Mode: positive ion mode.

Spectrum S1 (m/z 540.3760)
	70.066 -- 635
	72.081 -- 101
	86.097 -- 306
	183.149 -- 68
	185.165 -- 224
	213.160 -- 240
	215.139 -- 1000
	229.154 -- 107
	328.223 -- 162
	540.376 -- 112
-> Ion C27H50N5O6+, likely [M+H]+ of C27H49N5O6; structure open. Class: Polypeptides. Confidence 0.98. Energy setting: 30.
Peak assignments: 70.066: C4H8N+; 72.081: C4H10N+; 86.097: C5H12N+; 183.149: C10H19N2O+; 185.165: C10H21N2O+; 213.160: C11H21N2O2+; 215.139: C10H19N2O3+; 229.154: C11H21N2O3+; 328.223: C16H30N3O4+; 540.376: C27H50N5O6+ (precursor)

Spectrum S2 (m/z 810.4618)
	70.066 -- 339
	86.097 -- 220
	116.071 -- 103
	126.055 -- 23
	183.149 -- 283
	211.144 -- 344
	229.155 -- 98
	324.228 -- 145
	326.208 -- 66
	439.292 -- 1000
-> No annotation. Energy setting: 30.

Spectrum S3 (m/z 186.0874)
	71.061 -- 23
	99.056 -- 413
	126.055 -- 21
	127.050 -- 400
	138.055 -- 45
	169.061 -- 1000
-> The ion is C7H12N3O3+. Confidence 1.00. Energy setting: 30.
Peak assignments: 99.056: C4H7N2O+ (loss of C3H5NO2); 127.050: C5H7N2O2+ (loss of C2H5NO); 169.061: C7H9N2O3+ (loss of NH3)
Ranked candidates for C7H11N3O3 [M+H]+: 2-(5-methyl-3,6-dioxopiperazin-2-yl)acetamide, CC1NC(=O)C(CC(N)=O)NC1=O: 13%; something else: 87%

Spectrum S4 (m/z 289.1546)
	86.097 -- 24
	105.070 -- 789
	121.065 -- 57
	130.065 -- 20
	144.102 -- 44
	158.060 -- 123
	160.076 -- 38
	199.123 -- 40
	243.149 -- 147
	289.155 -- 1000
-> The ion is C16H21N2O3+. Confidence 0.99. Energy setting: 30.
Peak assignments: 105.070: C8H9+ (loss of C8H12N2O3); 121.065: C8H9O+ (loss of C8H12N2O2); 144.102: C7H14NO2+ (loss of C9H7NO); 158.060: C10H8NO+ (loss of C6H13NO2); 160.076: C10H10NO+ (loss of C6H11NO2); 199.123: C13H15N2+ (loss of C3H6O3); 243.149: C15H19N2O+ (loss of CH2O2); 289.155: C16H21N2O3+ (precursor)

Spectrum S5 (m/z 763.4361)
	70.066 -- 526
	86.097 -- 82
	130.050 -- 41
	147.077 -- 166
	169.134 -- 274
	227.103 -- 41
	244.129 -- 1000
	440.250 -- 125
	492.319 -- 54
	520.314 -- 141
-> Ion C36H59N8O10+, likely [M+H]+ of C36H58N8O10; structure open. Class: Polypeptides. Confidence 0.99. Energy setting: 30.
Peak assignments: 70.066: C4H8N+; 86.097: C5H12N+; 130.050: C5H8NO3+; 147.077: C5H11N2O3+; 169.134: C9H17N2O+; 227.103: C10H15N2O4+; 244.129: C10H18N3O4+; 492.319: C25H42N5O5+

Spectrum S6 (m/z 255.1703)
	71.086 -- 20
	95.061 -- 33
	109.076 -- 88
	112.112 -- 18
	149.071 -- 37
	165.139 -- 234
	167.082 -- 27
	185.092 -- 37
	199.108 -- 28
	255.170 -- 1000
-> Best ion formula, uncertain: C13H23N2O3+. Confidence 0.87. Energy setting: 30.
Peak assignments: 71.086: C5H11+ (loss of C8H12N2O3); 95.061: C5H7N2+ (loss of C8H16O3); 109.076: C6H9N2+ (loss of C7H14O3); 112.112: C7H14N+ (loss of C6H9NO3); 165.139: C10H17N2+ (loss of C3H6O3); 167.082: C8H11N2O2+ (loss of C5H12O); 185.092: C8H13N2O3+ (loss of C5H10); 199.108: C9H15N2O3+ (loss of C4H8); 255.170: C13H23N2O3+ (precursor)

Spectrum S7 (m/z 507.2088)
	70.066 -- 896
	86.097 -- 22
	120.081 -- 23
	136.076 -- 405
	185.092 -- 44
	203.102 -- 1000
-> No confident match or formula. Energy setting: 30.

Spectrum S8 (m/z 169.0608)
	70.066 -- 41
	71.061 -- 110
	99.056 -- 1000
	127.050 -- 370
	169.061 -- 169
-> The ion is C7H9N2O3+. Confidence 0.99. Co-elutes with S3, which gives this ion as a fragment: possibly formed in the source. Energy setting: 30.
Peak assignments: 70.066: C4H8N+ (loss of C3HNO3); 71.061: C3H7N2+ (loss of C4H2O3); 99.056: C4H7N2O+ (loss of C3H2O2); 127.050: C5H7N2O2+ (loss of C2H2O); 169.061: C7H9N2O3+ (precursor)

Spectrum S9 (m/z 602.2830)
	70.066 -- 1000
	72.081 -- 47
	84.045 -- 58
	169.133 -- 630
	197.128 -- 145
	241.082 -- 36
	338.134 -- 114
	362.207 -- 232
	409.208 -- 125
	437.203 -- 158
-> Not annotated. Energy setting: 30.

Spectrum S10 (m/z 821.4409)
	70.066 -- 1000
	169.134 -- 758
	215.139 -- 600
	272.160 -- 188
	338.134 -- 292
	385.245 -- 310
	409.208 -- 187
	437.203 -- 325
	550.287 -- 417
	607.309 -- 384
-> Ion C38H61N8O12+, likely [M+H]+ of C38H60N8O12; structure open. Class: Polypeptides. Confidence 0.95. Energy setting: 30.
Peak assignments: 70.066: C4H8N+; 169.134: C9H17N2O+; 215.139: C10H19N2O3+; 272.160: C12H22N3O4+; 338.134: C15H20N3O6+; 607.309: C28H43N6O9+
Ranked candidates for C38H60N8O12 [M+H]+: CC(C)CC(NC(=O)C(NC(=O)C1CCCN1C(=O)C(CCC(=O)O)NC(=O)C1CCC(=O)N1)C(C)C)C(=O)NCC(=O)N1CCCC1C(=O)NC(C(=O)O)C(C)C (in silico): 19%; something else: 81%

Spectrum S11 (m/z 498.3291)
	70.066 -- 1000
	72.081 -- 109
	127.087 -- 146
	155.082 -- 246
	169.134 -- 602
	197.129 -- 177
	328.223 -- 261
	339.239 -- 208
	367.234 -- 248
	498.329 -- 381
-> Ion C24H44N5O6+, likely [M+H]+ of C24H43N5O6; structure open. Class: Polypeptides. Confidence 0.99. Energy setting: 30.
Peak assignments: 70.066: C4H8N+; 72.081: C4H10N+; 127.087: C6H11N2O+; 155.082: C7H11N2O2+; 169.134: C9H17N2O+; 197.129: C10H17N2O2+; 328.223: C16H30N3O4+ (loss of C8H14N2O2); 339.239: C17H31N4O3+ (loss of C7H13NO3); 367.234: C18H31N4O4+ (loss of C6H13NO2); 498.329: C24H44N5O6+ (precursor)

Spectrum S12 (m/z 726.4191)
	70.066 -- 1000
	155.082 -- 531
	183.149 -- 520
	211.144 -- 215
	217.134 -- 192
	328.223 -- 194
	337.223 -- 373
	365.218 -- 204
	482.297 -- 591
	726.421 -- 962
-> Ion C37H56N7O8+, likely [M+H]+ of C37H55N7O8; structure open. Class: Polypeptides. Confidence 0.97. Energy setting: 30.
Peak assignments: 70.066: C4H8N+; 155.082: C7H11N2O2+; 183.149: C10H19N2O+; 211.144: C11H19N2O2+; 217.134: C13H17N2O+; 328.223: C16H30N3O4+; 482.297: C23H40N5O6+; 726.421: C37H56N7O8+ (precursor)

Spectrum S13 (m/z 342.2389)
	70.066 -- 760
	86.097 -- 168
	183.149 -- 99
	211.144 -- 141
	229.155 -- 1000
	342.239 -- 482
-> Level 2: diprotin A | C17H31N3O4 | [M+H]+ | C(C)C(C)C(N)C(=O)N1CCCC1C(=O)NC(C(=O)O)C(C)CC Isomers are not excluded. Class: Organic acids and derivatives / Carboxylic acids and derivatives. Energy setting: 30.
Peak assignments: 70.066: C4H8N+; 86.097: C5H12N+; 183.149: C10H19N2O+ (loss of C7H13NO3); 211.144: C11H19N2O2+ (loss of C6H13NO2); 229.155: C11H21N2O3+ (loss of C6H11NO); 342.239: C17H32N3O4+ (precursor)

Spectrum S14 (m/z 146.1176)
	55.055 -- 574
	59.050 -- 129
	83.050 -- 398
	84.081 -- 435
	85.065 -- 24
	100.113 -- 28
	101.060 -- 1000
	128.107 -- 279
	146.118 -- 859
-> The ion is C7H16NO2+. Confidence 1.00. Energy setting: 30.
Peak assignments: 55.055: C4H7+ (loss of C3H9NO2); 59.050: C3H7O+ (loss of C4H9NO); 83.050: C5H7O+ (loss of C2H9NO); 84.081: C5H10N+ (loss of C2H6O2); 101.060: C5H9O2+ (loss of C2H7N); 128.107: C7H14NO+ (loss of H2O); 146.118: C7H16NO2+ (precursor)

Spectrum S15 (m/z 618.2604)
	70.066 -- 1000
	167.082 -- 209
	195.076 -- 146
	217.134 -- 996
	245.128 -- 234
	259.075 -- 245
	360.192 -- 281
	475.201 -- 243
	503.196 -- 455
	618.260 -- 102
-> Ion C29H40N5O8S+, likely [M+H]+ of C29H39N5O8S; structure open. Confidence 0.97. Energy setting: 30.
Peak assignments: 70.066: C4H8N+; 167.082: C8H11N2O2+; 195.076: C9H11N2O3+; 217.134: C13H17N2O+; 245.128: C14H17N2O2+; 475.201: C23H31N4O5S+ (loss of C6H9NO3); 503.196: C24H31N4O6S+ (loss of C5H9NO2); 618.260: C29H40N5O8S+ (precursor)
Ranked candidates for C29H39N5O8S [M+H]+: CS(=O)CCC(NC(=O)C1CCC(=O)N1)C(=O)N1CCCC1C(=O)NC(Cc1ccccc1)C(=O)N1CCCC1C(=O)O (in silico): 12%; something else: 88%

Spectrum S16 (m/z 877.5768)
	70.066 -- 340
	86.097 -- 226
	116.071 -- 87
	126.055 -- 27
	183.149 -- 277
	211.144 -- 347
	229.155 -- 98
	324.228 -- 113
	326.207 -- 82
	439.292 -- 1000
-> The ion is C44H77N8O10+. Class: Polypeptides. Confidence 0.99. Energy setting: 30.
Peak assignments: 70.066: C4H8N+; 86.097: C5H12N+; 116.071: C5H10NO2+; 183.149: C10H19N2O+; 211.144: C11H19N2O2+; 229.155: C11H21N2O3+; 324.228: C17H30N3O3+; 326.207: C16H28N3O4+

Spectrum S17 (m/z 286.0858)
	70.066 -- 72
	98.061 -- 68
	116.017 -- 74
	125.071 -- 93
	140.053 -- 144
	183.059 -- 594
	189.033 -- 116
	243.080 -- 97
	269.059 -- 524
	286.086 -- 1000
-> Best ion formula, uncertain: C11H16N3O4S+. Confidence 0.50. Energy setting: 30.
Peak assignments: 70.066: C4H8N+; 98.061: C5H8NO+ (loss of C6H8N2O3S); 116.017: C4H6NOS+ (loss of C7H10N2O3); 125.071: C6H9N2O+ (loss of C5H7NO3S); 140.053: C7H10NS+ (loss of C4H6N2O4); 183.059: C8H11N2OS+ (loss of C3H5NO3); 189.033: C6H9N2O3S+ (loss of C5H7NO); 243.080: C10H15N2O3S+ (loss of HNCO); 269.059: C11H13N2O4S+ (loss of NH3); 286.086: C11H16N3O4S+ (precursor)

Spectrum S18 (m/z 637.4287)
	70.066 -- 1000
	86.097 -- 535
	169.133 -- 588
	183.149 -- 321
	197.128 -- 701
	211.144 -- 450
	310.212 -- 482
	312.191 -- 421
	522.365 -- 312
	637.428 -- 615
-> Ion C32H57N6O7+, likely [M+H]+ of C32H56N6O7; structure open. Class: Polypeptides. Confidence 0.98. Energy setting: 30.
Peak assignments: 70.066: C4H8N+; 86.097: C5H12N+; 169.133: C9H17N2O+; 183.149: C10H19N2O+; 197.128: C10H17N2O2+; 211.144: C11H19N2O2+; 310.212: C16H28N3O3+; 312.191: C15H26N3O4+; 522.365: C27H48N5O5+ (loss of C5H9NO2); 637.428: C32H57N6O7+ (precursor)

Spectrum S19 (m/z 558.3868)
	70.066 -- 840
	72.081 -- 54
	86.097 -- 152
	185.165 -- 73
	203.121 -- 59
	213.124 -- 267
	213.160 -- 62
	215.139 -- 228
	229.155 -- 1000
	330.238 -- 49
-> Unknown. Energy setting: 30.

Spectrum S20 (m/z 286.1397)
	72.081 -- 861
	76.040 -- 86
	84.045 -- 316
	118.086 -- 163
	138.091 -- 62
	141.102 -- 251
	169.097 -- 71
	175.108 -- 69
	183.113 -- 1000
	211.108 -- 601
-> The ion is C12H20N3O5+. Confidence 1.00. Energy setting: 30.
Peak assignments: 72.081: C4H10N+; 76.040: C2H6NO2+; 84.045: C4H6NO+; 118.086: C5H12NO2+ (loss of C7H8N2O3); 138.091: C8H12NO+ (loss of C4H8N2O4); 141.102: C7H13N2O+ (loss of C5H7NO4); 169.097: C8H13N2O2+ (loss of C4H7NO3); 175.108: C7H15N2O3+ (loss of C5H5NO2); 183.113: C9H15N2O2+ (loss of C3H5NO3); 211.108: C10H15N2O3+ (loss of C2H5NO2)
Ranked candidates for C12H21N3O6 [M+H-H2O]+: Glu-Val-Gly, CC(C)C(NC(=O)C(N)CCC(=O)O)C(=O)NCC(=O)O: 19%; something else: 81%

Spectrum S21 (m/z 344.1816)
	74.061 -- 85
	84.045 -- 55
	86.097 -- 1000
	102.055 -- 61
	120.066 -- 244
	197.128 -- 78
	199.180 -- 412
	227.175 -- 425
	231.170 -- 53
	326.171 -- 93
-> The ion is C15H26N3O6+. Confidence 0.93. Energy setting: 30.
Peak assignments: 74.061: C3H8NO+; 84.045: C4H6NO+; 86.097: C5H12N+; 102.055: C4H8NO2+; 120.066: C4H10NO3+; 197.128: C10H17N2O2+ (loss of C5H9NO4); 199.180: C11H23N2O+ (loss of C4H3NO5); 227.175: C12H23N2O2+ (loss of C3H3NO4); 231.170: C11H23N2O3+ (loss of C4H3NO3); 326.171: C15H24N3O5+ (loss of H2O)
Ranked candidates for C15H27N3O7 [M+H-H2O]+: Glu-Ile-Thr, CCC(C)C(NC(=O)C(N)CCC(=O)O)C(=O)NC(C(=O)O)C(C)O: 19%; something else: 81%

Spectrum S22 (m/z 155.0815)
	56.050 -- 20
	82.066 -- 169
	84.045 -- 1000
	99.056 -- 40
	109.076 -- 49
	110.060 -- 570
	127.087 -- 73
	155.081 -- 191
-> The ion is C7H11N2O2+. Confidence 0.99. Energy setting: 30.
Peak assignments: 82.066: C5H8N+ (loss of C2H3NO2); 84.045: C4H6NO+ (loss of C3H5NO); 109.076: C6H9N2+ (loss of CH2O2); 110.060: C6H8NO+ (loss of CH3NO); 127.087: C6H11N2O+ (loss of CO); 155.081: C7H11N2O2+ (precursor)

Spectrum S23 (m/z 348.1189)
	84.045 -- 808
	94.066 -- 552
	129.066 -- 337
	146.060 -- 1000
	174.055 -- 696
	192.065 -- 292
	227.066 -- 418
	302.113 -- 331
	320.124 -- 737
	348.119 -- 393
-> The ion is C16H18N3O6+. Confidence 0.98. Energy setting: 30.
Peak assignments: 84.045: C4H6NO+; 94.066: C6H8N+; 129.066: C5H9N2O2+; 146.060: C9H8NO+; 174.055: C10H8NO2+ (loss of C6H10N2O4); 192.065: C10H10NO3+ (loss of C6H8N2O3); 227.066: C9H11N2O5+ (loss of C7H7NO); 302.113: C15H16N3O4+ (loss of CH2O2); 320.124: C15H18N3O5+ (loss of CO); 348.119: C16H18N3O6+ (precursor)

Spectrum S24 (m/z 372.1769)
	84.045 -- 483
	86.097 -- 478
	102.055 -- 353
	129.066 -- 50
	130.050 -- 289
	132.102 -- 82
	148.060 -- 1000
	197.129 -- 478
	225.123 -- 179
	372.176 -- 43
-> Ion C16H26N3O7+, likely [M+H]+ of C16H25N3O7; structure open. Class: Polypeptides. Confidence 0.93. Energy setting: 30.
Peak assignments: 84.045: C4H6NO+; 86.097: C5H12N+; 102.055: C4H8NO2+; 129.066: C5H9N2O2+; 130.050: C5H8NO3+; 132.102: C6H14NO2+; 148.060: C5H10NO4+; 197.129: C10H17N2O2+ (loss of C6H9NO5); 225.123: C11H17N2O3+ (loss of C5H9NO4); 372.176: C16H26N3O7+ (precursor)
Ranked candidates: CC(C)CC(NC(=O)C1CCC(=O)N1)C(=O)NC(CCC(=O)O)C(=O)O as [M+H]+ (in silico): 15%; Glu-Leu-Glu, CC(C)CC(NC(=O)C(N)CCC(=O)O)C(=O)NC(CCC(=O)O)C(=O)O as [M+H-H2O]+: 10%; something else: 75%

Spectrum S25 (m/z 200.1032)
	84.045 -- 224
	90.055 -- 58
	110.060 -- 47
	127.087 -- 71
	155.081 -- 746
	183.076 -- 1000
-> The ion is C8H14N3O3+. Class: Carboxylic acids and derivatives. Confidence 0.99. Energy setting: 30.
Peak assignments: 84.045: C4H6NO+ (loss of C4H8N2O2); 90.055: C3H8NO2+ (loss of C5H6N2O); 110.060: C6H8NO+ (loss of C2H6N2O2); 127.087: C6H11N2O+ (loss of C2H3NO2); 155.081: C7H11N2O2+ (loss of CH3NO); 183.076: C8H11N2O3+ (loss of NH3)
Ranked candidates for C8H13N3O3 [M+H]+: 3-[(2S,5S)-5-methyl-3,6-dioxopiperazin-2-yl]propanamide, CC1NC(=O)C(CCC(N)=O)NC1=O: 27%; something else: 73%

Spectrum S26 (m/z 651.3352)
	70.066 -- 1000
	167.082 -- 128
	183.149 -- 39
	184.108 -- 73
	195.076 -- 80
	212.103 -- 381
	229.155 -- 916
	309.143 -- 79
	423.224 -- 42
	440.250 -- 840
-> Ion C30H47N6O10+, likely [M+H]+ of C30H46N6O10; structure open. Confidence 0.94. Energy setting: 30.
Peak assignments: 70.066: C4H8N+; 167.082: C8H11N2O2+; 184.108: C8H14N3O2+; 195.076: C9H11N2O3+; 212.103: C9H14N3O3+; 229.155: C11H21N2O3+

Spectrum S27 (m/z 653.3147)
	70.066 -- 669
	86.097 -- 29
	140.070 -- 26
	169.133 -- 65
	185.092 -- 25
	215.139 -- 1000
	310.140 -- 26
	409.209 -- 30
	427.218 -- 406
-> No annotation. Energy setting: 30.

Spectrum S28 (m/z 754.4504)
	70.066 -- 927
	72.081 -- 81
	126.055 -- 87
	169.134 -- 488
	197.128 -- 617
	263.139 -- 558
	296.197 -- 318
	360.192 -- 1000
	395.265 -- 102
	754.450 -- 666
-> Ion C39H60N7O8+, likely [M+H]+ of C39H59N7O8; structure open. Class: Polypeptides. Confidence 0.99. Energy setting: 30.
Peak assignments: 70.066: C4H8N+; 72.081: C4H10N+; 126.055: C6H8NO2+; 169.134: C9H17N2O+; 197.128: C10H17N2O2+; 263.139: C14H19N2O3+; 296.197: C15H26N3O3+; 360.192: C19H26N3O4+; 754.450: C39H60N7O8+ (precursor)
Ranked candidates for C39H59N7O8 [M+H]+: CC(C)C(NC(=O)C1CCCN1)C(=O)NC(C(=O)NC(C(=O)N1CCCC1C(=O)N1CCCC1C(=O)NC(Cc1ccccc1)C(=O)O)C(C)C)C(C)C (in silico): 8%; CC(C)C(N)C(=O)N1CCCC1C(=O)NC(C(=O)NC(C(=O)N1CCCC1C(=O)N1CCCC1C(=O)NC(Cc1ccccc1)C(=O)O)C(C)C)C(C)C (in silico): 4%; something else: 88%

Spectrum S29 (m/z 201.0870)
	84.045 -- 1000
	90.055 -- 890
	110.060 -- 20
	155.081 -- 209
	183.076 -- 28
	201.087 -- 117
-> The ion is C8H13N2O4+. Class: Carboxylic acids and derivatives. Confidence 1.00. Energy setting: 30.
Peak assignments: 84.045: C4H6NO+ (loss of C4H7NO3); 90.055: C3H8NO2+ (loss of C5H5NO2); 155.081: C7H11N2O2+ (loss of CH2O2); 201.087: C8H13N2O4+ (precursor)

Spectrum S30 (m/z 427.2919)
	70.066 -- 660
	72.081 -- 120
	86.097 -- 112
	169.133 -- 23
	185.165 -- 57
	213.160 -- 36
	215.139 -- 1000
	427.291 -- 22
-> Ion C21H39N4O5+, likely [M+H]+ of C21H38N4O5; structure open. Class: Polypeptides. Confidence 1.00. Energy setting: 30.
Peak assignments: 70.066: C4H8N+; 72.081: C4H10N+; 86.097: C5H12N+; 185.165: C10H21N2O+; 215.139: C10H19N2O3+; 427.291: C21H39N4O5+ (precursor)
Ranked candidates for C21H38N4O5 [M+H]+: CC(C)CC(NC(=O)C(N)C(C)C)C(=O)N1CCCC1C(=O)NC(C(=O)O)C(C)C: 15%; CCC(C)C(NC(=O)C(N)C(C)C)C(=O)N1CCCC1C(=O)NC(C(=O)O)C(C)C (in silico): 7%; something else: 78%
